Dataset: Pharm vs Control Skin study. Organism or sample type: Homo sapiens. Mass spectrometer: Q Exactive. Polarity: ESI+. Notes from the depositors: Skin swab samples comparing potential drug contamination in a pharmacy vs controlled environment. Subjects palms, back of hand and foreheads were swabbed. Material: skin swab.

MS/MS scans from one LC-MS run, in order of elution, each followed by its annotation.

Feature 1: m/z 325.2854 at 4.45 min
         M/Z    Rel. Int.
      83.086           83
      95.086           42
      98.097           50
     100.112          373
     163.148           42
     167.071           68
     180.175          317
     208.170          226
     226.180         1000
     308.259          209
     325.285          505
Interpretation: Ion formula C19H37N2O2+; adduct and structure open.
Fragment ions: 325.285 C19H37N2O2+ (precursor) | 308.259 C19H34NO2+ loss of NH3 | 226.180 C13H24NO2+ loss of C6H13N | 208.170 C13H22NO+ | 180.175 C12H22N+ | 163.148 C12H19+ | 100.112 C6H14N+ | 98.097 C6H12N+ | 95.086 C7H11+ | 83.086 C6H11+

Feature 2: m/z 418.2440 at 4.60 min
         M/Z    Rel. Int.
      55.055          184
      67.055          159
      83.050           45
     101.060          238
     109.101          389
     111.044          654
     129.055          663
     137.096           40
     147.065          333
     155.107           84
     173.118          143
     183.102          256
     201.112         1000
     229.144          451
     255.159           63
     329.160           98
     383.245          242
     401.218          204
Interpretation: Ion formula C20H36NO8+; adduct and structure open. Another ion of the same compound would help confirm this.
Fragment ions: 401.218 C20H33O8+ loss of NH3 | 329.160 C16H25O7+ loss of C4H11NO | 255.159 C14H23O4+ | 229.144 C12H21O4+ | 201.112 C10H17O4+ | 183.102 C10H15O3+ | 173.118 C9H17O3+ | 155.107 C9H15O2+ | 147.065 C6H11O4+ | 137.096 C9H13O+ | 129.055 C6H9O3+ | 111.044 C6H7O2+ | 109.101 C8H13+ | 101.060 C5H9O2+ | 83.050 C5H7O+ | 67.055 C5H7+ | 55.055 C4H7+

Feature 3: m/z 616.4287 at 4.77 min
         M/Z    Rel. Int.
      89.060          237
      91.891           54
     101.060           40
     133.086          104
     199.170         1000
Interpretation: Likely formula C29H58O12 ([M+NH4]+, ion C29H62NO12+).
Fragment ions: 199.170 C12H23O2+ | 133.086 C6H13O3+ | 101.060 C5H9O2+ | 89.060 C4H9O2+

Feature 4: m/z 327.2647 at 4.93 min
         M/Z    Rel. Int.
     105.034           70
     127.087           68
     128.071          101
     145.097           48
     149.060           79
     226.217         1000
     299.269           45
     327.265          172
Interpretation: Likely formula C18H34N2O3 ([M+H]+, ion C18H35N2O3+).
Fragment ions: 327.265 C18H35N2O3+ (precursor) | 299.269 C17H35N2O2+ loss of CO | 226.217 C14H28NO+ | 149.060 C9H9O2+ | 145.097 C6H13N2O2+ | 128.071 C6H10NO2+ | 127.087 C6H11N2O+ | 105.034 C7H5O+

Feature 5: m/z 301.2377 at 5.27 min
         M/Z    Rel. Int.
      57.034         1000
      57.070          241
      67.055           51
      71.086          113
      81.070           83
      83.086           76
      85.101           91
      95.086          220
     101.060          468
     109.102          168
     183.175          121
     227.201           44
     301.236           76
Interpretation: Ion formula C17H33O4+; adduct and structure open.
Fragment ions: 301.236 C17H33O4+ (precursor) | 227.201 C14H27O2+ loss of C3H6O2 | 183.175 C12H23O+ | 109.102 C8H13+ | 101.060 C5H9O2+ | 95.086 C7H11+ | 85.101 C6H13+ | 83.086 C6H11+ | 81.070 C6H9+ | 71.086 C5H11+ | 67.055 C5H7+ | 57.070 C4H9+ | 57.034 C3H5O+
Candidates, with the chance of each: 1,4-dioxan-2-ylmethyl dodecanoate, CCCCCCCCCCCC(=O)OCC1COCCO1 as [M+H]+, p=19% | (2-methyl-1,3-dioxolan-4-yl)methyl dodecanoate, CCCCCCCCCCCC(=O)OCC1COC(C)O1 as [M+H]+, p=6% | [2-hydroxy-3-(2-hydroxyethoxy)propyl] dodecanoate, CCCCCCCCCCCC(=O)OCC(O)COCCO as [M+H-H2O]+, p=5% | 2-propanoyloxyethyl dodecanoate, CCCCCCCCCCCC(=O)OCCOC(=O)CC as [M+H]+, p=4% | something else, p=66%

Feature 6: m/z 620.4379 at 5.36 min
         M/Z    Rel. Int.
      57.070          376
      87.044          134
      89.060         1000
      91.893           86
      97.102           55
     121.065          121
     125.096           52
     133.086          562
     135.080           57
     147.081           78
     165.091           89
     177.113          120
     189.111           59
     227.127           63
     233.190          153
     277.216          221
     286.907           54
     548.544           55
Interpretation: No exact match. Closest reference: Nonoxynol-9, CCCCCCCCCc1ccc(OCCOCCOCCOCCOCCOCCOCCOCCOCCO)cc1 ([M+NH4]+ 634.4525), shifted by -14.0157 (-CH2). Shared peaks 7, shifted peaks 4. Formula C32H58O10, [M+NH4]+. Treat the relationship as a lead only.
Fragment ions: 277.216 C18H29O2+ | 233.190 C16H25O+ | 177.113 C8H17O4+ | 165.091 C10H13O2+ | 147.081 C10H11O+ | 135.080 C9H11O+ | 133.086 C6H13O3+ | 121.065 C8H9O+ | 89.060 C4H9O2+ | 87.044 C4H7O2+ | 57.070 C4H9+

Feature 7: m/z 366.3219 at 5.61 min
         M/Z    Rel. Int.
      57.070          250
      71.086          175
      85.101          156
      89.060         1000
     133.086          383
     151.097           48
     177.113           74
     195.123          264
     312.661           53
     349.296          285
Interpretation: Likely formula C19H40O5 ([M+NH4]+, ion C19H44NO5+).
Fragment ions: 349.296 C19H41O5+ loss of NH3 | 195.123 C8H19O5+ | 151.097 C6H15O4+ | 85.101 C6H13+ | 71.086 C5H11+ | 57.070 C4H9+
Candidates for C19H40O5 [M+NH4]+, with the chance of each: 2-[2-[2-(2-undecoxyethoxy)ethoxy]ethoxy]ethanol, CCCCCCCCCCCOCCOCCOCCOCCO, p=49% | something else, p=51%

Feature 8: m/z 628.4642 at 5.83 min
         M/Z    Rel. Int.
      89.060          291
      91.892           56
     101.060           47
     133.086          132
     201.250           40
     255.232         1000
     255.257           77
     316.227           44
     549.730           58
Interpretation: Likely formula C31H62O11 ([M+NH4]+, ion C31H66NO11+).
Fragment ions: 316.227 C20H30NO2+ | 255.232 C16H31O2+ | 133.086 C6H13O3+ | 101.060 C5H9O2+ | 89.060 C4H9O2+
Candidates for C31H62O11 [M+NH4]+, with the chance of each: CCCCCCCCCCCCCC(=O)OCCOCCOCCOCC(O)COCCOCCOCCOCCO (in silico), p=7% | CCCCCCCCCCCCCC(=O)OCCOCCOCCOCCOCC(O)COCCOCCOCCO (in silico), p=6% | something else, p=87%

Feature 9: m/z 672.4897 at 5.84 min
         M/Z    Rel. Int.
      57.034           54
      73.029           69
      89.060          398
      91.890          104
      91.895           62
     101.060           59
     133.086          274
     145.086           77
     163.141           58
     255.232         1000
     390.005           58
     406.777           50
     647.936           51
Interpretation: Likely formula C33H66O12 ([M+NH4]+, ion C33H70NO12+).
Fragment ions: 255.232 C16H31O2+ | 145.086 C7H13O3+ | 133.086 C6H13O3+ | 101.060 C5H9O2+ | 89.060 C4H9O2+ | 73.029 C3H5O2+ | 57.034 C3H5O+
Candidates for C33H66O12 [M+NH4]+, with the chance of each: CCCCCCCCCCCCCC(=O)OCCOCCOCCOCCOCC(O)COCCOCCOCCOCCO (in silico), p=8% | CCCCCCCCCCCCCC(=O)OCCOCCOCCOCCOCCOCC(O)COCCOCCOCCO (in silico), p=4% | something else, p=88%

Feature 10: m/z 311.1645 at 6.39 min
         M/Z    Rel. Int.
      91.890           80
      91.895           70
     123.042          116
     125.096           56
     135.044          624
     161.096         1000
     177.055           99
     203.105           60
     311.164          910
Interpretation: Ion formula C20H23O3+; adduct and structure open.
Fragment ions: 311.164 C20H23O3+ (precursor) | 177.055 C10H9O3+ | 161.096 C11H13O+ | 135.044 C8H7O2+ | 125.096 C8H13O+

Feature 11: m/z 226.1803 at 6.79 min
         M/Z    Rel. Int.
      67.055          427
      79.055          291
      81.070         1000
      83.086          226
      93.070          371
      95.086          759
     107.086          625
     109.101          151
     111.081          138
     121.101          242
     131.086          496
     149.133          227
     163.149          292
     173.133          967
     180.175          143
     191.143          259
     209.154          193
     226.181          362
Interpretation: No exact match. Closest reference: Brassylic acid, O=C(O)CCCCCCCCCCCC(=O)O ([M+H-H2O]+ 227.1642), shifted by -0.9840 (+HN -O). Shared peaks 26, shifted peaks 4. Ion formula C13H24NO2+. Most simply O replaced by NH (such as acid to amide), position undetermined. The formula is firmer than the structure.
Fragment ions: 226.181 C13H24NO2+ (precursor) | 209.154 C13H21O2+ loss of NH3 | 191.143 C13H19O+ loss of H2O + NH3 | 180.175 C12H22N+ loss of CH2O2 | 173.133 C13H17+ loss of 2 H2O + NH3 | 163.149 C12H19+ loss of CH5NO2 | 149.133 C11H17+ loss of C2H7NO2 | 131.086 C10H11+ loss of C3H13NO2 | 121.101 C9H13+ | 111.081 C7H11O+ | 109.101 C8H13+ | 107.086 C8H11+ | 95.086 C7H11+ | 93.070 C7H9+ | 83.086 C6H11+ | 81.070 C6H9+ | 79.055 C6H7+
